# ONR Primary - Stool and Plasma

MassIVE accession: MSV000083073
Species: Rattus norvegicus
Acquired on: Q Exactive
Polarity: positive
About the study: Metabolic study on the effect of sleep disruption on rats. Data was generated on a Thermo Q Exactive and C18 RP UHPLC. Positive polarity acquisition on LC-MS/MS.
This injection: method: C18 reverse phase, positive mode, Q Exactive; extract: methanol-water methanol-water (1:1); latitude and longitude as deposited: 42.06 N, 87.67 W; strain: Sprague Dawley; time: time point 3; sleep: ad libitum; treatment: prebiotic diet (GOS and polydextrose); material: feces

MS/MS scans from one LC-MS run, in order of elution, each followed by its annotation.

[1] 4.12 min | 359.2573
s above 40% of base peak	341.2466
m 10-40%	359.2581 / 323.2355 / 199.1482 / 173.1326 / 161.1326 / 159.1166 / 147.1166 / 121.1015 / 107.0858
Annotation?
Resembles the [M+H-H2O]+ spectrum of Deoxycholic acid (CC(CCC(=O)O)C1CCC2C3CCC4CC(O)CCC4(C)C3CC(O)C12C, m/z 375.2894); the precursor differs by -CH4. Ion formula C23H35O3+. The formula is firmer than the structure.
Assigned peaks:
- 107.0858 C8H11+
- 121.1015 C9H13+
- 147.1166 C11H15+
- 159.1166 C12H15+
- 161.1326 C12H17+ (C11H18O3 lost)
- 173.1326 C13H17+ (C10H18O3 lost)
- 199.1482 C15H19+ (C8H16O3 lost)
- 341.2466 C23H33O2+ (H2O lost)
- 359.2581 C23H35O3+ precursor

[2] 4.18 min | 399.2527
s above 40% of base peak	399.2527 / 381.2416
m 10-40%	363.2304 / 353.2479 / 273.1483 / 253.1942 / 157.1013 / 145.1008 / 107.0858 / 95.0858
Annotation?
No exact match. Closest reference: 3-alpha-7-beta-12-keto, CC(CCC(=O)O)C1CCC2C3C(O)CC4CC(O)CCC4(C)C3CC(=O)C12C ([M+H-2H2O]+ 371.2581), shifted by +27.9949 (+CO). That gives C25H35O4+. The scaffold is a hypothesis.
Assigned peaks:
- 95.0858 C7H11+
- 107.0858 C8H11+
- 145.1008 C11H13+
- 157.1013 C12H13+
- 273.1483 C17H21O3+ (C8H14O lost)
- 353.2479 C24H33O2+ (CH2O2 lost)
- 381.2416 C25H33O3+ (H2O lost)
- 399.2527 C25H35O4+ precursor

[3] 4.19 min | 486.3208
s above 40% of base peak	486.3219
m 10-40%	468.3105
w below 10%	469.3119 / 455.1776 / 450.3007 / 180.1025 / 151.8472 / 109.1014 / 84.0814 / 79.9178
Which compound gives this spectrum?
Best ion formula, uncertain: C29H44NO5+. Estimated probability 0.60.
Assigned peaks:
- 84.0814 C5H10N+
- 109.1014 C8H13+
- 180.1025 C10H14NO2+
- 450.3007 C29H40NO3+ (2 H2O lost)
- 468.3105 C29H42NO4+ (H2O lost)
- 486.3219 C29H44NO5+ precursor

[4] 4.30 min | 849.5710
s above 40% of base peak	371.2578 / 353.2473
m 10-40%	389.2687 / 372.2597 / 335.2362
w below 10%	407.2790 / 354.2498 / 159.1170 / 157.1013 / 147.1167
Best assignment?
The ion is C48H81O12+. Estimated probability 1.00.
Candidates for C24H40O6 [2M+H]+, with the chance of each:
- CC(CCC(=O)O)C1CCC2C3C(O)C(O)C4CC(O)CCC4(C)C3CC(O)C12C, p=30%
- 1beta-Hydroxycholic acid, CC(CCC(=O)O)C1CCC2C3C(O)CC4CC(O)CC(O)C4(C)C3CC(O)C12C, p=7%
- 2b-Hydroxycholate, CC(CCC(=O)O)C1CCC2C3C(O)CC4CC(O)C(O)CC4(C)C3CC(O)C12C, p=6%
- CC(CCC(=O)O)C1CCC2C3C(O)CC4(O)CC(O)CCC4(C)C3CC(O)C12C, p=4%
- not listed, p=53%
Assigned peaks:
- 147.1167 C11H15+
- 157.1013 C12H13+
- 159.1170 C12H15+
- 335.2362 C24H31O+
- 353.2473 C24H33O2+
- 371.2578 C24H35O3+
- 389.2687 C24H37O4+
- 407.2790 C24H39O5+

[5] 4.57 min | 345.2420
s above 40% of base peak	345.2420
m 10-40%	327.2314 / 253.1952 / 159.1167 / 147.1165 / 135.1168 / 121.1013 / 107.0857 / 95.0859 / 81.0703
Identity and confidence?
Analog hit: ChenoDeoxyCholic acid | CC(CCC(=O)O)C1CCC2C3C(O)CC4CC(O)CCC4(C)C3CCC12C | [M+H-H2O]+ | delta -30.0470 | -C2H6. Ion formula C22H33O3+. The link is tentative.
Assigned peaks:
- 81.0703 C6H9+
- 95.0859 C7H11+
- 107.0857 C8H11+
- 121.1013 C9H13+
- 135.1168 C10H15+
- 147.1165 C11H15+ (C11H18O3 lost)
- 159.1167 C12H15+ (C10H18O3 lost)
- 327.2314 C22H31O2+ (H2O lost)
- 345.2420 C22H33O3+ precursor

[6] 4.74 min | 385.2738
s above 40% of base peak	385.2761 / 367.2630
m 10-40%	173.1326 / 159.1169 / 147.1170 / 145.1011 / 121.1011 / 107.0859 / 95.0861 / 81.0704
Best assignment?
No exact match. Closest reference: Muricholic acid, CC(CCC(=O)O)C1CCC2C3C(O)C(O)C4CC(O)CCC4(C)C3CCC12C ([M+H-2H2O]+ 373.2737), shifted by +12.0000 (+C). Ion formula C25H37O3+. Treat the relationship as a lead only.
Assigned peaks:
- 81.0704 C6H9+
- 95.0861 C7H11+
- 107.0859 C8H11+
- 121.1011 C9H13+
- 145.1011 C11H13+
- 147.1170 C11H15+
- 159.1169 C12H15+
- 173.1326 C13H17+
- 367.2630 C25H35O2+ (H2O lost)
- 385.2761 C25H37O3+ precursor

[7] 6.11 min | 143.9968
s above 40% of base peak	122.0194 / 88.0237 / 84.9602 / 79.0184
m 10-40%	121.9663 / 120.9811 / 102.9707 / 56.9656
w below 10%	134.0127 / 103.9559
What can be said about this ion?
Not annotated.

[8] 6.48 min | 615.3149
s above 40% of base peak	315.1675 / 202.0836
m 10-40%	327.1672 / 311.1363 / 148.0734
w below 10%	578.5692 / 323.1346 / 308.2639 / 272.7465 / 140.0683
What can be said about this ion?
C33H44N4NaO6+; most likely C33H44N4O6 as [M+Na]+. No structure assigned. Class: Tetrapyrroles and derivatives. Estimated probability 0.95.
Candidates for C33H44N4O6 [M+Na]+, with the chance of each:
- C=CC1=C(C)C(Cc2[nH]c(CC3=C(CCC(=O)O)C(C)C(=CC4NC(=O)C(C)C4CC)N3)c(CCC(=O)O)c2C)NC1=O, p=14%
- not listed, p=86%
Assigned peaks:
- 140.0683 C5H11NNaO2+
- 148.0734 C7H11NNaO+
- 202.0836 C10H13NNaO2+

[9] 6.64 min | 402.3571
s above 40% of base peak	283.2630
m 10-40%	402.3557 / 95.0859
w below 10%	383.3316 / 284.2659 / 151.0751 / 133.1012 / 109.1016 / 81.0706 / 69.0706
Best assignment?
The ion is C23H48NO4+. Estimated probability 0.99.
Candidates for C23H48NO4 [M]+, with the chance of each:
- 2-hexadecanoyloxyethyl-bis(2-hydroxyethyl)-methylazanium, CCCCCCCCCCCCCCCC(=O)OCC[N+](C)(CCO)CCO, p=37%
- not listed, p=63%
Assigned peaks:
- 69.0706 C5H9+
- 81.0706 C6H9+
- 95.0859 C7H11+
- 109.1016 C8H13+
- 133.1012 C10H13+
- 151.0751 C9H11O2+
- 283.2630 C18H35O2+ (C5H13NO2 lost)
- 402.3557 C23H48NO4+ precursor

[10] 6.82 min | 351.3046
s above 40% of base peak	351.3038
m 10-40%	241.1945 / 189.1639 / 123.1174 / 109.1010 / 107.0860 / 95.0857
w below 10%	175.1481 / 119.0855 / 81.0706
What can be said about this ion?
Best ion formula, uncertain: C26H39+. Estimated probability 0.54.
Candidates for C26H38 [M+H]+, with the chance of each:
- C=C1C=CC2(C)C(=C1)CCC1C2CCC2(C)C1CC(C)C2(C)C(=C)CC, p=13%
- not listed, p=87%
Assigned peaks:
- 81.0706 C6H9+
- 95.0857 C7H11+
- 107.0860 C8H11+
- 109.1010 C8H13+
- 119.0855 C9H11+
- 123.1174 C9H15+
- 175.1481 C13H19+ (C13H20 lost)
- 189.1639 C14H21+ (C12H18 lost)
- 241.1945 C18H25+ (C8H14 lost)
- 351.3038 C26H39+ precursor

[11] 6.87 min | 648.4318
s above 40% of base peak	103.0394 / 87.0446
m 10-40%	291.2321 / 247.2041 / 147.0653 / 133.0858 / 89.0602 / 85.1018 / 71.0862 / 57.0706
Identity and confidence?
C33H62NO11+; most likely C33H58O11 as [M+NH4]+. No structure assigned. Estimated probability 0.98.
Candidates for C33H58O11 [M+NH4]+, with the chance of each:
- CCCCCCCCCc1ccc(OCCOCCOCCOCCOCCOCCOCCOCCOCC(=O)O)cc1 (in silico), p=11%
- CCC(C)CCC(CC)c1ccc(OCCOCCOCCOCCOCCOCCOCCOCCOCC(=O)O)cc1, p=5%
- not listed, p=84%
Assigned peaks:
- 57.0706 C4H9+
- 71.0862 C5H11+
- 85.1018 C6H13+
- 87.0446 C4H7O2+
- 89.0602 C4H9O2+
- 103.0394 C4H7O3+
- 133.0858 C6H13O3+
- 147.0653 C6H11O4+
- 291.2321 C19H31O2+
